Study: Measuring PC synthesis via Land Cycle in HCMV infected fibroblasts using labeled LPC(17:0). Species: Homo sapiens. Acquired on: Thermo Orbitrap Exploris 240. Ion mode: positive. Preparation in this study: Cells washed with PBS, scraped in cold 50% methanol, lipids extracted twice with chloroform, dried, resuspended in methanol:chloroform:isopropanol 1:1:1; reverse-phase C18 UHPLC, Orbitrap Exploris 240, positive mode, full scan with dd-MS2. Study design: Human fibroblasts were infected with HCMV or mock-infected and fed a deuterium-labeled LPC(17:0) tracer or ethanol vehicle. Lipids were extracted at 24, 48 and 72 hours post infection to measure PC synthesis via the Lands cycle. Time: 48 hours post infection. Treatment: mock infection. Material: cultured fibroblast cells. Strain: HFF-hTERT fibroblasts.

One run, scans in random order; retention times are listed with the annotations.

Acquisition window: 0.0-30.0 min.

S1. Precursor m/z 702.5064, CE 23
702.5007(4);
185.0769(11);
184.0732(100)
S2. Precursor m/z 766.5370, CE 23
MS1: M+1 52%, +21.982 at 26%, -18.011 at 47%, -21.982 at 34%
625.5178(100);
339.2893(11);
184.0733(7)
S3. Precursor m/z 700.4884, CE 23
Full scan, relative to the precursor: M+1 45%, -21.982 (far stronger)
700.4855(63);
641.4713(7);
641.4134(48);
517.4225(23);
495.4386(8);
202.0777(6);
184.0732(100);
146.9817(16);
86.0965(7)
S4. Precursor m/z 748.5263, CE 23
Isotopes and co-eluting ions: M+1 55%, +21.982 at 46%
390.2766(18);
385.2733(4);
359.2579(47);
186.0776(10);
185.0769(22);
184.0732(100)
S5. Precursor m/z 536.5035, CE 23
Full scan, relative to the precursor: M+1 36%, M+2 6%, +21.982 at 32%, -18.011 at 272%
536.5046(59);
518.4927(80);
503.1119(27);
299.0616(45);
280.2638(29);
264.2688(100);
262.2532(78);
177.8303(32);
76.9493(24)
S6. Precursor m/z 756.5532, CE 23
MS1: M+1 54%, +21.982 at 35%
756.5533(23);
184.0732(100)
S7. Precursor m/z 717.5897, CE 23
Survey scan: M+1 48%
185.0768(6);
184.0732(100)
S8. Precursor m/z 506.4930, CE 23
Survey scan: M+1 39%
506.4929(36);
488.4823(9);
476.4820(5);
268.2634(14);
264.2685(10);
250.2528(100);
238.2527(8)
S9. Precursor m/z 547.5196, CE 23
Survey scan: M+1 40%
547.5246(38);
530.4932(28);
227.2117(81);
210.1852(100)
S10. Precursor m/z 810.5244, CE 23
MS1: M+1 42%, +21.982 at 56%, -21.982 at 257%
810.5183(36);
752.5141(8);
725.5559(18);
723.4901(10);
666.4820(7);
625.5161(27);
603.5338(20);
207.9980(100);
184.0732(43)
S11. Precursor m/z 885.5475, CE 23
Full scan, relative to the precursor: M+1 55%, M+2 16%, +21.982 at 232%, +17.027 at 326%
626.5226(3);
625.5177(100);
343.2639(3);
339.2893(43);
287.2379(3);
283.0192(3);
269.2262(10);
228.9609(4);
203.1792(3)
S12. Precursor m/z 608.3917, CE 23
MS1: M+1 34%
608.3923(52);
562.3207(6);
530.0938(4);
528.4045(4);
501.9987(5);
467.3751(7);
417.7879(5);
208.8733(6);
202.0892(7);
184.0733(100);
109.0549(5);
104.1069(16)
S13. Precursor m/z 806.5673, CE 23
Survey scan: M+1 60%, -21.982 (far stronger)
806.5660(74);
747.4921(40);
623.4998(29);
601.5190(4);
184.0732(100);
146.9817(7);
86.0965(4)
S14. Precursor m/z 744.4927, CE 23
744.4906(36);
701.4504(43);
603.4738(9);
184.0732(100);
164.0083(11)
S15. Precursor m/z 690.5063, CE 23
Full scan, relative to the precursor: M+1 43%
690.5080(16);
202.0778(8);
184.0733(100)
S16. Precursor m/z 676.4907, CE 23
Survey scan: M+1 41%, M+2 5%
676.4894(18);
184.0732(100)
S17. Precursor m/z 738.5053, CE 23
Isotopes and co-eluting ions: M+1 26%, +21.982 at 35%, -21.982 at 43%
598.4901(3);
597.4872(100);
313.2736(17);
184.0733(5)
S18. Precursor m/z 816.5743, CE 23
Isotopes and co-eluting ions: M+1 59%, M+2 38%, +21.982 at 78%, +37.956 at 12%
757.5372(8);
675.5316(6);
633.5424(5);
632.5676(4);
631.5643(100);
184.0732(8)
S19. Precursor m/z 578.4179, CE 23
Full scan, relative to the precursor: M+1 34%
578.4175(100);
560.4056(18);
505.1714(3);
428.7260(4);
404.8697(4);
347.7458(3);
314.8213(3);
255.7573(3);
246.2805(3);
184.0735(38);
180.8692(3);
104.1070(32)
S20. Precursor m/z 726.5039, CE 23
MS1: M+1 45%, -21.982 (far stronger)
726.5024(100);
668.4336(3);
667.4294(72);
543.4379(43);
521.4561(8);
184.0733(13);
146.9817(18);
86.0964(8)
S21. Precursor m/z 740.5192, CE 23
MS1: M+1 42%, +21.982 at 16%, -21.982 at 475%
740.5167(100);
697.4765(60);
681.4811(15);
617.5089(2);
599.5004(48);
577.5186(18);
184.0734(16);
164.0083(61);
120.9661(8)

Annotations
S1 (702.5064): Lipid PC 30:2 (C38H72NO8P, [M+H]+); chains and positions are not fixed. Estimated probability 0.95. Eluted at 6.6 min.
Assigned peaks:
- m/z 184.0732 C5H15NO4P+
- m/z 702.5007 precursor
S2 (766.5370): Composition C43H77NO8P+; not identified further. Likely class: Glycerophospholipids. Estimated probability 1.00. Eluted at 7.2 min.
Assigned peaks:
- m/z 184.0733 C5H15NO4P+
- m/z 339.2893 C21H39O3+
- m/z 625.5178 C41H69O4+
S3 (700.4884): Composition C36H72NNaO8P+; not identified further. Likely class: Glycerophospholipids. Estimated probability 0.99. Eluted at 6.5 min.
Assigned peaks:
- m/z 86.0965 C5H12N+
- m/z 146.9817 C2H5NaO4P+
- m/z 495.4386 C29H60NaO4+
- m/z 517.4225 C31H58NaO4+
- m/z 641.4134 C33H63NaO8P+ loss of C3H9N
- m/z 700.4855 precursor
S4 (748.5263): Composition C43H75NO7P+; not identified further. Likely class: Glycerophospholipids. Eluted at 7.3 min.
Assigned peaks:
- m/z 184.0732 C5H15NO4P+
- m/z 359.2579 C23H35O3+
- m/z 390.2766 C20H41NO4P+
S5 (536.5035): C34H66NO3+; most likely C34H65NO3 as [M+H]+. No structure assigned. Likely class: Sphingolipids. Estimated probability 0.96. Eluted at 7.0 min.
Assigned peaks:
- m/z 262.2532 C18H32N+
- m/z 264.2688 C18H34N+
- m/z 280.2638 C18H34NO+
- m/z 518.4927 C34H64NO2+ loss of H2O
- m/z 536.5046 precursor
S6 (756.5532): Lipid PC 34:3 (C42H78NO8P, [M+H]+); chains and positions are not fixed. Eluted at 6.8 min.
Assigned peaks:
- m/z 184.0732 C5H15NO4P+
- m/z 756.5533 precursor
S7 (717.5897): C40H82N2O6P+; most likely C40H81N2O6P as [M+H]+. No structure assigned. Likely class: Sphingolipids. Eluted at 7.0 min.
Assigned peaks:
- m/z 184.0732 C5H15NO4P+
S8 (506.4930): C33H64NO2+; most likely C33H65NO3 as [M+H-H2O]+. No structure assigned. Likely class: Sphingolipids. Eluted at 7.1 min.
Assigned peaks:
- m/z 238.2527 C16H32N+
- m/z 250.2528 C17H32N+
- m/z 264.2685 C18H34N+
- m/z 268.2634 C17H34NO+
- m/z 476.4820 C32H62NO+ loss of CH2O
- m/z 488.4823 C33H62NO+ loss of H2O
- m/z 506.4929 precursor
S9 (547.5196): Formula only (level 4): ion C35H67N2O2+; adduct uncertain. Eluted at 6.0 min.
Assigned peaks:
- m/z 210.1852 C13H24NO+
- m/z 227.2117 C13H27N2O+
- m/z 530.4932 C35H64NO2+ loss of NH3
- m/z 547.5246 precursor
S10 (810.5244): Lipid PS 36:2 (C42H78NO10P, [M+Na]+); chains and positions are not fixed. Another ion of the same compound would help confirm this. Eluted at 7.0 min.
Assigned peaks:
- m/z 207.9980 C3H8NNaO6P+
- m/z 666.4820 C36H70NNaO6P+
- m/z 810.5183 precursor
S11 (885.5475): C47H82O13P+; most likely C47H81O13P as [M+H]+. No structure assigned. Likely class: Glycerophospholipids. Eluted at 6.4 min.
Assigned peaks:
- m/z 269.2262 C20H29+
- m/z 339.2893 C21H39O3+
S12 (608.3917): Composition C30H59NO9P+; not identified further. Likely class: Glycerophospholipids. Eluted at 5.1 min.
Assigned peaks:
- m/z 104.1069 C5H14NO+
- m/z 184.0733 C5H15NO4P+
- m/z 608.3923 precursor
S13 (806.5673): Composition C44H82NNaO8P+; not identified further. Likely class: Glycerophospholipids. Estimated probability 0.90. Eluted at 7.4 min.
Assigned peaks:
- m/z 86.0965 C5H12N+
- m/z 146.9817 C2H5NaO4P+
- m/z 601.5190 C39H69O4+
- m/z 747.4921 C41H73NaO8P+ loss of C3H9N
- m/z 806.5660 precursor
S14 (744.4927): Composition C41H72NNaO7P+; not identified further. Likely class: Glycerophospholipids. Estimated probability 0.96. Eluted at 7.1 min.
Assigned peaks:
- m/z 164.0083 C2H8NNaO4P+
- m/z 603.4738 C39H64NaO3+
- m/z 701.4504 C39H67NaO7P+ loss of C2H5N
- m/z 744.4906 precursor
S15 (690.5063): PC 29:1, C37H72NO8P, [M+H]+; phosphatidylcholine by its class-specific fragments. Eluted at 6.5 min.
Assigned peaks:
- m/z 184.0733 C5H15NO4P+
- m/z 690.5080 precursor
S16 (676.4907): Level 3: PC 28:1 | C36H70NO8P | [M+H]+. Eluted at 6.2 min.
Assigned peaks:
- m/z 184.0732 C5H15NO4P+
- m/z 676.4894 precursor
S17 (738.5053): Composition C41H73NO8P+; not identified further. Likely class: Glycerophospholipids. Estimated probability 0.99. Eluted at 6.8 min.
Assigned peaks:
- m/z 184.0733 C5H15NO4P+
- m/z 313.2736 C19H37O3+
- m/z 597.4872 C39H65O4+
S18 (816.5743): PS 38:2, C44H82NO10P, [M+H]+; phosphatidylserine by its class-specific fragments. Eluted at 7.4 min.
Assigned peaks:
- m/z 631.5643 C41H75O4+
- m/z 675.5316 C38H76O7P+
- m/z 757.5372 C42H78O9P+ loss of C2H5NO
S19 (578.4179): LPC 22:1, C30H60NO7P, [M+H]+; lysophosphatidylcholine by its class-specific fragments. Eluted at 5.7 min.
Assigned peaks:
- m/z 104.1070 C5H14NO+
- m/z 184.0735 C5H15NO4P+
- m/z 560.4056 C30H59NO6P+ loss of H2O
- m/z 578.4175 precursor
S20 (726.5039): Composition C38H74NNaO8P+; not identified further. Likely class: Glycerophospholipids. Estimated probability 0.98. Eluted at 6.6 min.
Assigned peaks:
- m/z 86.0964 C5H12N+
- m/z 146.9817 C2H5NaO4P+
- m/z 521.4561 C33H61O4+
- m/z 543.4379 C33H60NaO4+
- m/z 667.4294 C35H65NaO8P+ loss of C3H9N
- m/z 726.5024 precursor
S21 (740.5192): Composition C39H76NNaO8P+; not identified further. Likely class: Glycerophospholipids. Another ion of the same compound would help confirm this. Eluted at 7.5 min.
Assigned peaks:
- m/z 164.0083 C2H8NNaO4P+
- m/z 577.5186 C37H69O4+
- m/z 599.5004 C37H68NaO4+
- m/z 681.4811 C37H71NaO7P+ loss of C2H5NO
- m/z 697.4765 C37H71NaO8P+ loss of C2H5N
- m/z 740.5167 precursor
